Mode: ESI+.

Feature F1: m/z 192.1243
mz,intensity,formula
81.0336,30,
108.0556,6,C5H6N3+ (loss of C4H8N2)
110.0711,13,C5H8N3+ (loss of C4H6N2)
119.0491,9,
125.0821,43,C5H9N4+ (loss of C4H5N)
126.0661,34,
133.0758,10,C8H9N2+ (loss of CH5N3)
146.0964,6,
149.0822,100,C7H9N4+ (loss of C2H5N)
150.0873,9,
150.1023,7,C8H12N3+ (loss of CH2N2)
151.0977,9,C7H11N4+ (loss of C2H3N)
152.0569,15,
192.1241,60,C9H14N5+ (precursor)
ID: The ion is C9H14N5+. Estimated probability 1.00. It comes off at 32 s.

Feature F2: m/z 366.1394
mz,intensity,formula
89.0599,8,C4H9O2+
95.0859,8,C7H11+
101.0595,7,C5H9O2+
117.0909,11,C6H13O2+
126.0549,46,C6H8NO2+
138.0551,100,C7H8NO2+
139.0584,22,
144.0651,23,C6H10NO3+
168.0648,42,C8H10NO3+
186.0761,32,C8H12NO4+
204.0866,76,C8H14NO5+
205.0908,6,
257.2103,10,
331.2475,19,
ID: [M+H-H2O]+ of C14H25NO11: Gal.beta.1-4GlcNAc, CC(=O)NC1C(O)OC(CO)C(OC2OC(CO)C(O)C(O)C2O)C1O, or an isomer much like it. Class: Organooxygen compounds. Estimated probability 0.96. It comes off at 33 s.
Candidates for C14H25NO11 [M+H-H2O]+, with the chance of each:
  Glycan Lacto-N-biose, CC(=O)NC1C(O)OC(CO)C(O)C1OC1OC(CO)C(O)C(O)C1O (0.06)
  Gal.beta.1-4GlcNAc, CC(=O)NC1C(O)OC(CO)C(OC2OC(CO)C(O)C(O)C2O)C1O (0.04)
  other (0.90)

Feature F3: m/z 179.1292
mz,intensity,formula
95.0602,4,C5H7N2+ (loss of C4H8N2)
111.0917,5,C6H11N2+ (loss of C3H4N2)
112.0868,5,C5H10N3+ (loss of C4H5N)
113.9635,4,
136.0509,10,
136.0869,94,C7H10N3+ (loss of C2H5N)
137.0806,8,
137.0913,13,
137.1068,10,C8H13N2+ (loss of CH2N2)
138.0659,5,
138.1024,14,C7H12N3+ (loss of C2H3N)
154.0974,33,
155.1020,5,
179.1289,100,C9H15N4+ (precursor)
ID: Likely formula C9H14N4 ([M+H]+, ion C9H15N4+). Estimated probability 0.95. It comes off at 33 s.

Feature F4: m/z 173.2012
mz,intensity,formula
86.0963,26,C5H12N+ (loss of C5H13N)
100.1120,100,C6H14N+ (loss of C4H11N)
101.1153,14,
128.1434,66,C8H18N+ (loss of C2H7N)
129.1468,5,
173.2011,11,C10H25N2+ (precursor)
ID: Likely formula C10H24N2 ([M+H]+, ion C10H25N2+). Class: Organonitrogen compounds. Estimated probability 0.97. It comes off at 516 s.
Candidates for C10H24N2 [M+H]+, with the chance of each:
  1-N,1-N,3-N-triethylbutane-1,3-diamine, CCNC(C)CCN(CC)CC (0.14)
  other (0.86)

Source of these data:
Acquired on: Q Exactive
Study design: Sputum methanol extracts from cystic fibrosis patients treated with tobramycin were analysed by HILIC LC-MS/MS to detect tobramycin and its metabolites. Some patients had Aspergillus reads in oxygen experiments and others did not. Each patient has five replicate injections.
Method: HILIC positive DDA Q Exactive
Run type: blank
Title: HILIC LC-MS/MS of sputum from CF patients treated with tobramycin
Keywords: Cystic fibrosis, HILIC, Sputum
Accession: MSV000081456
